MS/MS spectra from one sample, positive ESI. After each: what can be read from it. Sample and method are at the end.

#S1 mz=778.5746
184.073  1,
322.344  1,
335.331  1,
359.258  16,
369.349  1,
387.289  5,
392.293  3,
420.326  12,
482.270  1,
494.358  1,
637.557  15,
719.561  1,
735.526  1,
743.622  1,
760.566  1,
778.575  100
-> Composition C45H81NO7P+; not identified further. Likely class: Glycerophospholipids. Retention time: 7.5 min.
Peak assignments: m/z 778.575 precursor; m/z 760.566 C45H79NO6P+ loss of H2O; m/z 637.557 C43H73O3+; m/z 482.270 C25H41NO6P+; m/z 392.293 C20H43NO4P+; m/z 387.289 C25H39O3+; m/z 359.258 C23H35O3+; m/z 335.331 C23H43O+; m/z 184.073 C5H15NO4P+

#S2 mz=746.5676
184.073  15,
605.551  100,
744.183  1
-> Composition C41H81NO8P+; not identified further. Likely class: Glycerophospholipids. Retention time: 7.5 min.
Peak assignments: m/z 605.551 C39H73O4+; m/z 184.073 C5H15NO4P+

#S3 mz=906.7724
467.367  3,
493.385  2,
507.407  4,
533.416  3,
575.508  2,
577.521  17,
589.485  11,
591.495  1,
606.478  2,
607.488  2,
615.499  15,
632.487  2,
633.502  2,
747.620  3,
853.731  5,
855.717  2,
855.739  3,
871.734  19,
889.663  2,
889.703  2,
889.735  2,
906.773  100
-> Level 3: C55H100O8 | [M+NH4]+ | TG 52:3;O2 or isomer. Only the total of carbons and double bonds is known. Class: triacylglycerol. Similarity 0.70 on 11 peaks. Retention time: 8.8 min.
Peak assignments: m/z 906.773 precursor; m/z 853.731 C55H97O6+ loss of 2 H2O + NH3; m/z 589.485 C37H65O5+; m/z 575.508 C37H67O4+

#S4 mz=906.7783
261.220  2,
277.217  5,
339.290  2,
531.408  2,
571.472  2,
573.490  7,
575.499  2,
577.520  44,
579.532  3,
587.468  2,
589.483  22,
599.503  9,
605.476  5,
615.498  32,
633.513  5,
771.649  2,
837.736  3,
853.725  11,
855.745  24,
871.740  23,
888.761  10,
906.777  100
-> Ion formula probably C55H104NO8+. Retention time: 9.2 min.
Peak assignments: m/z 906.777 precursor; m/z 871.740 C55H99O7+ loss of H2O + NH3; m/z 853.725 C55H97O6+ loss of 2 H2O + NH3; m/z 633.513 C39H69O6+; m/z 605.476 C37H65O6+; m/z 589.483 C37H65O5+; m/z 577.520 C37H69O4+; m/z 573.490 C37H65O4+; m/z 277.217 C18H29O2+; m/z 261.220 C18H29O+

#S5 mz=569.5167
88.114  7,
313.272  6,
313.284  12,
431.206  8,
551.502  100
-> Ion formula probably C35H69O5+. Retention time: 7.9 min.
Peak assignments: m/z 551.502 C35H67O4+ loss of H2O

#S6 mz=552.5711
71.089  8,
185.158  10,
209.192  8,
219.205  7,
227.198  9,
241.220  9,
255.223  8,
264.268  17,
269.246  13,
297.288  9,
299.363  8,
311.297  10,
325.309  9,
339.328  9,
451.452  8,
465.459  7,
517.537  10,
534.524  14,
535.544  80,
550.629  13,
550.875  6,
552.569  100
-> Composition C36H74NO2+; not identified further. Likely class: Fatty Acyls. Retention time: 8.2 min.
Peak assignments: m/z 552.569 precursor; m/z 535.544 C36H71O2+ loss of NH3; m/z 517.537 C36H69O+ loss of H2O + NH3; m/z 451.452 C30H59O2+; m/z 339.328 C22H43O2+; m/z 325.309 C21H41O2+; m/z 311.297 C20H39O2+; m/z 264.268 C18H34N+

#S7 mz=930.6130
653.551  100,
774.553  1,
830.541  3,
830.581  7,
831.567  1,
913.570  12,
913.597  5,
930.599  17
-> C49H89NO13P+; most likely C49H85O13P as [M+NH4]+. No structure assigned. Likely class: Glycerophospholipids. Retention time: 5.9 min.

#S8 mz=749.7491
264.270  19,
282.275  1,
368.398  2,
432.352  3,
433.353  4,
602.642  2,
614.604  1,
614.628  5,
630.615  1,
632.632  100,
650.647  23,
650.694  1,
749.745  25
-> [M+NH4]+ of Cer 48:2;O2, C48H93NO3. Retention time: 8.9 min.
Peak assignments: m/z 749.745 precursor; m/z 650.647 C42H84NO3+ loss of C6H13N; m/z 632.632 C42H82NO2+; m/z 264.270 C18H34N+

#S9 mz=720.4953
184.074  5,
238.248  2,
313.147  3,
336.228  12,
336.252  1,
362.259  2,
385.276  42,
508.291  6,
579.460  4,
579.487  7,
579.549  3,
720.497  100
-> Composition C41H71NO7P+; not identified further. Likely class: Glycerophospholipids. Retention time: 5.9 min.
Peak assignments: m/z 720.497 precursor; m/z 385.276 C25H37O3+; m/z 184.074 C5H15NO4P+

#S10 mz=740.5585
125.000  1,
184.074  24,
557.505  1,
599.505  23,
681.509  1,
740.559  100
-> Lipid: PC O-34:4 (C42H78NO7P, [M+H]+). Retention time: 6.1 min.
Peak assignments: m/z 740.559 precursor; m/z 599.505 C39H67O4+; m/z 184.074 C5H15NO4P+

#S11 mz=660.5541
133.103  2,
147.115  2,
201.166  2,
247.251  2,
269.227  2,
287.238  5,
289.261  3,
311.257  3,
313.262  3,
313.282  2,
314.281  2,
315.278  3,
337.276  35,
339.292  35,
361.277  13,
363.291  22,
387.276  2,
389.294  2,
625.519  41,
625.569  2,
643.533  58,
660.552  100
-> Level 4: C41H74NO5+. Retention time: 7.5 min.
Peak assignments: m/z 660.552 precursor; m/z 643.533 C41H71O5+ loss of NH3; m/z 625.519 C41H69O4+ loss of H2O + NH3; m/z 363.291 C23H39O3+; m/z 361.277 C26H35N+•; m/z 337.276 C21H37O3+; m/z 311.257 C19H35O3+; m/z 287.238 C20H31O+

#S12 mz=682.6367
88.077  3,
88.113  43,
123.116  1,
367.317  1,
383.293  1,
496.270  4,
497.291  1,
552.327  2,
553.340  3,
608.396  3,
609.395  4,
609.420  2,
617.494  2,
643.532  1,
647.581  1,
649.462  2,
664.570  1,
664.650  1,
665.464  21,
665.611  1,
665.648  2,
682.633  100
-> C42H84NO5+; most likely C42H83NO5 as [M+H]+. No structure assigned. Likely class: Sphingolipids. Retention time: 8.0 min.
Peak assignments: m/z 682.633 precursor; m/z 88.113 C5H14N+

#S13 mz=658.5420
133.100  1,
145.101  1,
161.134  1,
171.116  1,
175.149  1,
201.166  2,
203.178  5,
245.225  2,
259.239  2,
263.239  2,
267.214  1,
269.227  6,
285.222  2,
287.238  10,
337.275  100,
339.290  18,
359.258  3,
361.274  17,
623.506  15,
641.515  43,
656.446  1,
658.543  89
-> diacylglycerol; DG 18:2_20:4; C41H68O5; [M+NH4]+. Retention time: 7.2 min.
Peak assignments: m/z 658.543 precursor; m/z 641.515 C41H69O5+ loss of NH3; m/z 623.506 C41H67O4+ loss of H2O + NH3; m/z 361.274 C23H37O3+; m/z 339.290 C21H39O3+; m/z 337.275 C21H37O3+; m/z 287.238 C20H31O+; m/z 269.227 C20H29+

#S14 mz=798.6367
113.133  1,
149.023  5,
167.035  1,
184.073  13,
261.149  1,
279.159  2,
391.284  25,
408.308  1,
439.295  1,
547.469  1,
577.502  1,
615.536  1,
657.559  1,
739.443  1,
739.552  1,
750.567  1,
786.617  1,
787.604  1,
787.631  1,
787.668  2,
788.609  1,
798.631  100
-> Level 3: PC O-38:3 | C46H88NO7P | [M+H]+. Retention time: 7.9 min.
Peak assignments: m/z 798.631 precursor; m/z 391.284 C24H39O4+; m/z 279.159 C16H23O4+; m/z 184.073 C5H15NO4P+; m/z 167.035 C8H7O4+; m/z 149.023 C8H5O3+

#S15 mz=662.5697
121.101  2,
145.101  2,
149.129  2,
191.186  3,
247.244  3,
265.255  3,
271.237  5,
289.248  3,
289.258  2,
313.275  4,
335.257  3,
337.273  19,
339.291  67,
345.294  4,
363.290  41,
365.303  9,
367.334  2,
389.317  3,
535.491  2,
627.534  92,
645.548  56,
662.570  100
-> Level 3: DG 18:1_20:3 | C41H72O5 | [M+NH4]+. Retention time: 7.8 min.
Peak assignments: m/z 662.570 precursor; m/z 645.548 C41H73O5+ loss of NH3; m/z 627.534 C41H71O4+ loss of H2O + NH3; m/z 363.290 C23H39O3+; m/z 339.291 C21H39O3+; m/z 337.273 C21H37O3+; m/z 313.275 C19H37O3+

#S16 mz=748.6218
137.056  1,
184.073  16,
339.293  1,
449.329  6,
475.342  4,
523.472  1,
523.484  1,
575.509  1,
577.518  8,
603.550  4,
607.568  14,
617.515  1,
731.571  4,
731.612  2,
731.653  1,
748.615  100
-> Level 3: PC O-34:0 | C42H86NO7P | [M+H]+. Retention time: 7.9 min.
Peak assignments: m/z 748.615 precursor; m/z 607.568 C39H75O4+; m/z 603.550 C36H76O4P+; m/z 523.472 C33H63O4+; m/z 184.073 C5H15NO4P+

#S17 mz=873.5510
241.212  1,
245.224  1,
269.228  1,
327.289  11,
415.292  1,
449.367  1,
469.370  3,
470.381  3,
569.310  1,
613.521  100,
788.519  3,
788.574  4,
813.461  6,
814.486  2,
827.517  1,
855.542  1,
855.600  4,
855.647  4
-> C46H82O13P+; most likely C46H81O13P as [M+H]+. No structure assigned. Likely class: Glycerophospholipids. Retention time: 5.5 min.
Peak assignments: m/z 613.521 C40H69O4+; m/z 327.289 C20H39O3+

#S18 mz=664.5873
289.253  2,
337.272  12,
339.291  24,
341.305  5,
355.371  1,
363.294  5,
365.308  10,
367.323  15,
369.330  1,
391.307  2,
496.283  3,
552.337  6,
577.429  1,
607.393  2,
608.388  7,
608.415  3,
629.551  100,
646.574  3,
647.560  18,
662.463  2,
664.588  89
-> C41H78NO5+; most likely C41H74O5 as [M+NH4]+. No structure assigned. Likely class: Glycerolipids. Retention time: 8.2 min.
Peak assignments: m/z 664.588 precursor; m/z 647.560 C41H75O5+ loss of NH3; m/z 629.551 C41H73O4+ loss of H2O + NH3; m/z 367.323 C23H43O3+; m/z 341.305 C21H41O3+; m/z 339.291 C21H39O3+

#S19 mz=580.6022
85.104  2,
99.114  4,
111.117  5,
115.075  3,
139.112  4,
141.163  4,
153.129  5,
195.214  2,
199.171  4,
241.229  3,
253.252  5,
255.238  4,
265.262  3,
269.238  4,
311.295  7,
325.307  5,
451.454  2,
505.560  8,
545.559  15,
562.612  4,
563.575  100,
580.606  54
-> Composition C38H78NO2+; not identified further. Retention time: 8.7 min.
Peak assignments: m/z 580.606 precursor; m/z 563.575 C38H75O2+ loss of NH3; m/z 311.295 C20H39O2+; m/z 253.252 C17H33O+; m/z 139.112 C9H15O+; m/z 111.117 C8H15+
Possible structures for C38H74O2 [M+NH4]+ (probability): nonacosyl non-4-enoate, CCCCC=CCCC(=O)OCCCCCCCCCCCCCCCCCCCCCCCCCCCCC: 0.21; 16-methylheptadecyl (Z)-icos-13-enoate, CCCCCCC=CCCCCCCCCCCCC(=O)OCCCCCCCCCCCCCCCC(C)C: 0.08; C=C(C)C(=O)OCC(CCCCCCCCCCCC(C)CCCC)CCCCCCCCCC(C)CCCC: 0.04; Oleyl arachidate, CCCCCCCCC=CCCCCCCCCOC(=O)CCCCCCCCCCCCCCCCCCC: 0.04; C=C(C)C(=O)OCC(CCCCCCCCCC(C)CCCCCC)CCCCCCCC(C)CCCCCC: 0.04; other: 0.59

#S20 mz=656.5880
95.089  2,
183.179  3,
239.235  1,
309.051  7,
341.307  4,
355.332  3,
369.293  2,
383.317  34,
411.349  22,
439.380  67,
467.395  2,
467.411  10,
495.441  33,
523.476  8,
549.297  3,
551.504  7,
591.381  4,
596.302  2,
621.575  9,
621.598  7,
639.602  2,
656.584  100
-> Ion formula probably C39H78NO6+. Retention time: 8.7 min.
Peak assignments: m/z 656.584 precursor; m/z 551.504 C35H67O4+; m/z 495.441 C31H59O4+; m/z 467.411 C29H55O4+; m/z 439.380 C27H51O4+; m/z 411.349 C25H47O4+; m/z 383.317 C23H43O4+; m/z 341.307 C21H41O3+

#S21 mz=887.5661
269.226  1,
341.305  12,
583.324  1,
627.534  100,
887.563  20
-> C47H84O13P+; most likely C47H83O13P as [M+H]+. No structure assigned. Likely class: Glycerophospholipids. Retention time: 5.7 min.
Peak assignments: m/z 887.563 precursor; m/z 627.534 C41H71O4+; m/z 341.305 C21H41O3+

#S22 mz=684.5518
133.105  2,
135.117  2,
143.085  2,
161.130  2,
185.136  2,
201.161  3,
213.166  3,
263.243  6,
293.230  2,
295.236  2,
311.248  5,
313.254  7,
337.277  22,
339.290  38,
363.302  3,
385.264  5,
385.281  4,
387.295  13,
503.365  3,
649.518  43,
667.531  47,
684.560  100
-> Composition C43H74NO5+; not identified further. Likely class: Glycerolipids. Retention time: 7.3 min.
Peak assignments: m/z 684.560 precursor; m/z 667.531 C43H71O5+ loss of NH3; m/z 649.518 C43H69O4+ loss of H2O + NH3; m/z 339.290 C21H39O3+; m/z 313.254 C22H33O+; m/z 135.117 C10H15+

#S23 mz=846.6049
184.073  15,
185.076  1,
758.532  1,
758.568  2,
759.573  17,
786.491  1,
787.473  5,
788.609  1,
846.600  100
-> The ion is best explained as C49H85NO8P+. Retention time: 6.6 min.
Peak assignments: m/z 846.600 precursor; m/z 184.073 C5H15NO4P+

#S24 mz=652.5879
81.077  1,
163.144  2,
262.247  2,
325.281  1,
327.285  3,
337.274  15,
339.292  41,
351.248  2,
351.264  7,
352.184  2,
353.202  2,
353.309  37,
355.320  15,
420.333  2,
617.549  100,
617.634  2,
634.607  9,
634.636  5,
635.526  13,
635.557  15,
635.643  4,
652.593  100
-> Composition C40H78NO5+; not identified further. Likely class: Glycerolipids. Retention time: 8.3 min.
Peak assignments: m/z 652.593 precursor; m/z 617.549 C40H73O4+ loss of H2O + NH3; m/z 355.320 C22H43O3+; m/z 353.309 C25H39N+•; m/z 339.292 C21H39O3+; m/z 337.274 C21H37O3+

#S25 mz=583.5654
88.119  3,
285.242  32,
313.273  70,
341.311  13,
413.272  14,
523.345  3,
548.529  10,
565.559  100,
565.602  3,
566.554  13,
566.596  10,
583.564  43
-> Composition C37H75O4+; not identified further. Likely class: Glycerolipids. Retention time: 8.8 min.
Peak assignments: m/z 583.564 precursor; m/z 565.559 C37H73O3+ loss of H2O; m/z 313.273 C19H37O3+; m/z 285.242 C17H33O3+

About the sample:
Sample origin: Mus musculus
Enos background: +/+
Material: plasma
Health: diabetic
Genotype: db/db
Dataset: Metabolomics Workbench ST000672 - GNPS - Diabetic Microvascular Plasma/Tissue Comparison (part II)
